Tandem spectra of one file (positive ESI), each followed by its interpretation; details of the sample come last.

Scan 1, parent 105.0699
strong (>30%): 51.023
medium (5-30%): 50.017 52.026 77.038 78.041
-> The ion is C8H9+. (p = 1.00). RT 59 s.
Peak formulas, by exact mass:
m/z 77.038 C6H5+
m/z 51.023 C4H3+

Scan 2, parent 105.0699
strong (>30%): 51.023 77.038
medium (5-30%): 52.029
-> The ion is C8H9+. (p = 1.00). RT 56 s.
Peak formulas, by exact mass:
m/z 77.038 C6H5+
m/z 51.023 C4H3+

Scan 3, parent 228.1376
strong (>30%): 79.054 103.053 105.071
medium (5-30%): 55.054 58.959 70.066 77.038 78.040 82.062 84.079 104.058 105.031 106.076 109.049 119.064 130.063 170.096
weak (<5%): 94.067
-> The ion is C15H18NO+. (p = 1.00). RT 61 s.
Peak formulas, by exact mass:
m/z 170.096 C12H12N+
m/z 105.071 C8H9+
m/z 103.053 C8H7+
m/z 79.054 C6H7+
m/z 77.038 C6H5+
m/z 70.066 C4H8N+
m/z 55.054 C4H7+

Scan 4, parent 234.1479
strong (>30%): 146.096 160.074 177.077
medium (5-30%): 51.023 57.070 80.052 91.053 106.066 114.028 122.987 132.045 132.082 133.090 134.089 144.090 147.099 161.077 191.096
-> The ion is C14H20NO2+. (p = 0.99). RT 63 s.
Peak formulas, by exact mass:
m/z 160.074 C10H10NO+
m/z 146.096 C10H12N+
m/z 132.082 C9H10N+
m/z 132.045 C8H6NO+
m/z 106.066 C7H8N+
m/z 91.053 C7H7+
m/z 57.070 C4H9+
m/z 51.023 C4H3+

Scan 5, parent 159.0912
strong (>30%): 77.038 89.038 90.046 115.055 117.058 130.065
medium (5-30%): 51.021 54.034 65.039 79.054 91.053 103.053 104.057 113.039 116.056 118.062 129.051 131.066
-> Ion C10H11N2+, likely [M+H]+ of C10H10N2; structure open. (p = 0.95). RT 70 s.
Peak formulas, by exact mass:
m/z 130.065 C9H8N+
m/z 115.055 C9H7+
m/z 113.039 C9H5+
m/z 103.053 C8H7+
m/z 91.053 C7H7+
m/z 89.038 C7H5+
m/z 79.054 C6H7+
m/z 77.038 C6H5+
m/z 65.039 C5H5+
m/z 54.034 C3H4N+

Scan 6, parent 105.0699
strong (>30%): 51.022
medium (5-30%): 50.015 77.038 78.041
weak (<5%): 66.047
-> The ion is C8H9+. (p = 1.00). RT 49 s.
Peak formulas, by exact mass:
m/z 77.038 C6H5+
m/z 51.022 C4H3+

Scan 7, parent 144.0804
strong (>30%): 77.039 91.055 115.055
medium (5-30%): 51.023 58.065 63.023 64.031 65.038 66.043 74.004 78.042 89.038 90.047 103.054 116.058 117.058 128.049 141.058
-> The ion is C10H10N+. (p = 1.00). RT 62 s.
Peak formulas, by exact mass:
m/z 128.049 C9H6N+
m/z 115.055 C9H7+
m/z 103.054 C8H7+
m/z 91.055 C7H7+
m/z 89.038 C7H5+
m/z 77.039 C6H5+
m/z 65.038 C5H5+
m/z 63.023 C5H3+
m/z 51.023 C4H3+

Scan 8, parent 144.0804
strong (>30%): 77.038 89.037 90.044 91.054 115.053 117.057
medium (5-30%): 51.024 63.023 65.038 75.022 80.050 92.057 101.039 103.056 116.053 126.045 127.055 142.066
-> The ion is C10H10N+. (p = 1.00). RT 50 s.
Peak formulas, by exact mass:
m/z 127.055 C10H7+
m/z 115.053 C9H7+
m/z 101.039 C8H5+
m/z 91.054 C7H7+
m/z 80.050 C5H6N+
m/z 77.038 C6H5+
m/z 65.038 C5H5+
m/z 63.023 C5H3+
m/z 51.024 C4H3+

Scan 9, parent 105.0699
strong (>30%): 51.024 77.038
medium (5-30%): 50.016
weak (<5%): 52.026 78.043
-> The ion is C8H9+. (p = 1.00). RT 68 s.
Peak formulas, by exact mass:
m/z 77.038 C6H5+
m/z 51.024 C4H3+

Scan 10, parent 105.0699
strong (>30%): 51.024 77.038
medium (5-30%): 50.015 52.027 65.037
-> The ion is C8H9+. (p = 1.00). RT 63 s.
Peak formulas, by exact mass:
m/z 77.038 C6H5+
m/z 65.037 C5H5+
m/z 51.024 C4H3+

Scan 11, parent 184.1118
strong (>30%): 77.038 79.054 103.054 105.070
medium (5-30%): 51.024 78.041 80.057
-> Ion C13H14N+, likely [M]+ of C13H14N; structure open. (p = 0.91). RT 56 s.
Ranked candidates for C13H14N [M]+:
1-[(3-methylphenyl)methyl]pyridin-1-ium, Cc1cccc(C[n+]2ccccc2)c1, p=0.15
1-[(2-methylphenyl)methyl]pyridin-1-ium, Cc1ccccc1C[n+]1ccccc1, p=0.07
none of these, p=0.78
Peak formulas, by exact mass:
m/z 105.070 C8H9+
m/z 103.054 C8H7+
m/z 79.054 C6H7+
m/z 77.038 C6H5+
m/z 51.024 C4H3+

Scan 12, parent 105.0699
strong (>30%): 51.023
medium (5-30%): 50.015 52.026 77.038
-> The ion is C8H9+. (p = 1.00). RT 63 s.
Peak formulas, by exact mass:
m/z 77.038 C6H5+
m/z 51.023 C4H3+

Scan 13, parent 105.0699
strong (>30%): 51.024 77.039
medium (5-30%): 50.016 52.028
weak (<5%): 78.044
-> The ion is C8H9+. (p = 1.00). RT 55 s.
Peak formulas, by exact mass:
m/z 77.039 C6H5+
m/z 51.024 C4H3+

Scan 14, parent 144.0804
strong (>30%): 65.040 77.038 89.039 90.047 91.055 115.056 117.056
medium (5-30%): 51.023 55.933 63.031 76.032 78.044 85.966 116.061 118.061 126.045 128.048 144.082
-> The ion is C10H10N+. (p = 1.00). RT 51 s.
Peak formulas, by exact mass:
m/z 144.082 C10H10N+ (precursor)
m/z 91.055 C7H7+
m/z 89.039 C7H5+
m/z 77.038 C6H5+
m/z 65.040 C5H5+
m/z 51.023 C4H3+

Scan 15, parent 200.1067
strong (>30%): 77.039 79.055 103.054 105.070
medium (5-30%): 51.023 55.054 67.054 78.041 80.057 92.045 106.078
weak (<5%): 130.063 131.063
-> The ion is C13H14NO+. (p = 0.99). RT 64 s.
Peak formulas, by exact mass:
m/z 105.070 C8H9+
m/z 103.054 C8H7+
m/z 79.055 C6H7+
m/z 77.039 C6H5+
m/z 67.054 C5H7+
m/z 55.054 C4H7+
m/z 51.023 C4H3+

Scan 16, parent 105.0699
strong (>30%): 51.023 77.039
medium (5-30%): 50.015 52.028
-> The ion is C8H9+. (p = 1.00). RT 64 s.
Peak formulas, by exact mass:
m/z 77.039 C6H5+
m/z 51.023 C4H3+

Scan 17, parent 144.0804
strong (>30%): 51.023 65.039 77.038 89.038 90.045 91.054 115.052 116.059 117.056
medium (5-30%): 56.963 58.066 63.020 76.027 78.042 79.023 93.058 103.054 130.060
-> The ion is C10H10N+. (p = 1.00). RT 51 s.
Peak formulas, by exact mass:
m/z 103.054 C8H7+
m/z 91.054 C7H7+
m/z 89.038 C7H5+
m/z 77.038 C6H5+
m/z 65.039 C5H5+
m/z 51.023 C4H3+

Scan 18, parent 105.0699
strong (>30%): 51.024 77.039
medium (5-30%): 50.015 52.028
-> The ion is C8H9+. (p = 1.00). RT 55 s.
Peak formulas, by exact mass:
m/z 77.039 C6H5+
m/z 51.024 C4H3+

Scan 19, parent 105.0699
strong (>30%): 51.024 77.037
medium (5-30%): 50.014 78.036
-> The ion is C8H9+. (p = 1.00). RT 58 s.
Peak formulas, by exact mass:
m/z 77.037 C6H5+
m/z 51.024 C4H3+

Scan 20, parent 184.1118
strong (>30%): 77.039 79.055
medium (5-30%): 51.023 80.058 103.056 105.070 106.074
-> Ion C13H14N+, likely [M]+ of C13H14N; structure open. (p = 0.91). RT 55 s.
Ranked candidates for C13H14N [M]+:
1-[(3-methylphenyl)methyl]pyridin-1-ium, Cc1cccc(C[n+]2ccccc2)c1, p=0.15
1-[(2-methylphenyl)methyl]pyridin-1-ium, Cc1ccccc1C[n+]1ccccc1, p=0.07
none of these, p=0.78
Peak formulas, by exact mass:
m/z 105.070 C8H9+
m/z 79.055 C6H7+
m/z 77.039 C6H5+
m/z 51.023 C4H3+

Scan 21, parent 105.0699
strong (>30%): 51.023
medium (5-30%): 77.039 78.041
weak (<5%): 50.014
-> The ion is C8H9+. (p = 1.00). RT 60 s.
Peak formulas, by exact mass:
m/z 77.039 C6H5+
m/z 51.023 C4H3+

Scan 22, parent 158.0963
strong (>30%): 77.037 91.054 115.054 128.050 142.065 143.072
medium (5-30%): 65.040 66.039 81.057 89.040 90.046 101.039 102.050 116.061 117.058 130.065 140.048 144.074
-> The ion is C11H12N+. (p = 1.00). RT 66 s.
Peak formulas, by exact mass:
m/z 142.065 C10H8N+
m/z 130.065 C9H8N+
m/z 128.050 C9H6N+
m/z 115.054 C9H7+
m/z 101.039 C8H5+
m/z 91.054 C7H7+
m/z 77.037 C6H5+
m/z 65.040 C5H5+

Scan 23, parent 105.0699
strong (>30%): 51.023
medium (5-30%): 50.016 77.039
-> The ion is C8H9+. (p = 1.00). RT 51 s.
Peak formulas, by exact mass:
m/z 77.039 C6H5+
m/z 51.023 C4H3+

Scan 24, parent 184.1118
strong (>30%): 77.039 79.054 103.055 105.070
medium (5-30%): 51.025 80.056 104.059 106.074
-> Ion C13H14N+, likely [M]+ of C13H14N; structure open. (p = 0.91). RT 55 s.
Ranked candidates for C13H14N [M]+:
1-[(3-methylphenyl)methyl]pyridin-1-ium, Cc1cccc(C[n+]2ccccc2)c1, p=0.15
1-[(2-methylphenyl)methyl]pyridin-1-ium, Cc1ccccc1C[n+]1ccccc1, p=0.07
none of these, p=0.78
Peak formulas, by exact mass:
m/z 105.070 C8H9+
m/z 103.055 C8H7+
m/z 79.054 C6H7+
m/z 77.039 C6H5+

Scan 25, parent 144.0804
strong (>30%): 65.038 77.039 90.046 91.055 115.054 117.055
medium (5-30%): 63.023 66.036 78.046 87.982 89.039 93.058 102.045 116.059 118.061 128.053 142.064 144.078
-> The ion is C10H10N+. Likely class: Indoles and derivatives. (p = 1.00). RT 48 s.
Peak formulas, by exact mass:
m/z 115.054 C9H7+
m/z 91.055 C7H7+
m/z 89.039 C7H5+
m/z 77.039 C6H5+
m/z 65.038 C5H5+
m/z 63.023 C5H3+

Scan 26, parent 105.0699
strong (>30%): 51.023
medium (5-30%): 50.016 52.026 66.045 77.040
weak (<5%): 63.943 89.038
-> The ion is C8H9+. (p = 1.00). RT 61 s.
Peak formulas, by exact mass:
m/z 89.038 C7H5+
m/z 77.040 C6H5+
m/z 51.023 C4H3+

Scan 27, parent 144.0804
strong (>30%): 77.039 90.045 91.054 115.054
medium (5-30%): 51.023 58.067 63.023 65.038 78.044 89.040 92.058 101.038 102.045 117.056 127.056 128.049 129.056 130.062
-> The ion is C10H10N+. (p = 1.00). RT 61 s.
Peak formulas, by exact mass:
m/z 128.049 C9H6N+
m/z 115.054 C9H7+
m/z 101.038 C8H5+
m/z 91.054 C7H7+
m/z 89.040 C7H5+
m/z 77.039 C6H5+
m/z 65.038 C5H5+
m/z 63.023 C5H3+
m/z 51.023 C4H3+

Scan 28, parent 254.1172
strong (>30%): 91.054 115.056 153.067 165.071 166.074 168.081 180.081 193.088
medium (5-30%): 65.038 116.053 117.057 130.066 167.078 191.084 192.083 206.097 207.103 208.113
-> Ion C16H16NO2+, likely [M+H]+ of C16H15NO2; structure open. (p = 0.96). RT 55 s.
Peak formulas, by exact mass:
m/z 208.113 C15H14N+
m/z 206.097 C15H12N+
m/z 191.084 C15H11+
m/z 180.081 C13H10N+
m/z 168.081 C12H10N+
m/z 165.071 C13H9+
m/z 130.066 C9H8N+
m/z 115.056 C9H7+
m/z 91.054 C7H7+
m/z 65.038 C5H5+

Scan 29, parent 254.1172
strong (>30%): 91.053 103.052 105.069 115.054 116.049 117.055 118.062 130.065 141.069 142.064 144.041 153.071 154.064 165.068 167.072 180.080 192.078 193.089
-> Ion C16H16NO2+, likely [M+H]+ of C16H15NO2; structure open. (p = 0.87). RT 60 s.
Ranked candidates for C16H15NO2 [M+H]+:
tesimide, O=C1NC(=O)C2=C(CCCC2)C1=Cc1ccccc1, p=0.10
none of these, p=0.90
Peak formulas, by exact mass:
m/z 180.080 C13H10N+
m/z 165.068 C13H9+
m/z 154.064 C11H8N+
m/z 142.064 C10H8N+
m/z 141.069 C11H9+
m/z 130.065 C9H8N+
m/z 116.049 C8H6N+
m/z 115.054 C9H7+
m/z 105.069 C8H9+
m/z 91.053 C7H7+

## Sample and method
Source given for the study: Marine sponges, algae and tunicates
Study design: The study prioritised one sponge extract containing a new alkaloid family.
Sample: extract: n-BuOH partition of EtOH extract; method: UPLC-QTOF MS/MS, Agilent 6545; material: marine sponge n-BuOH extract
Dataset: Marine Specimens Lab
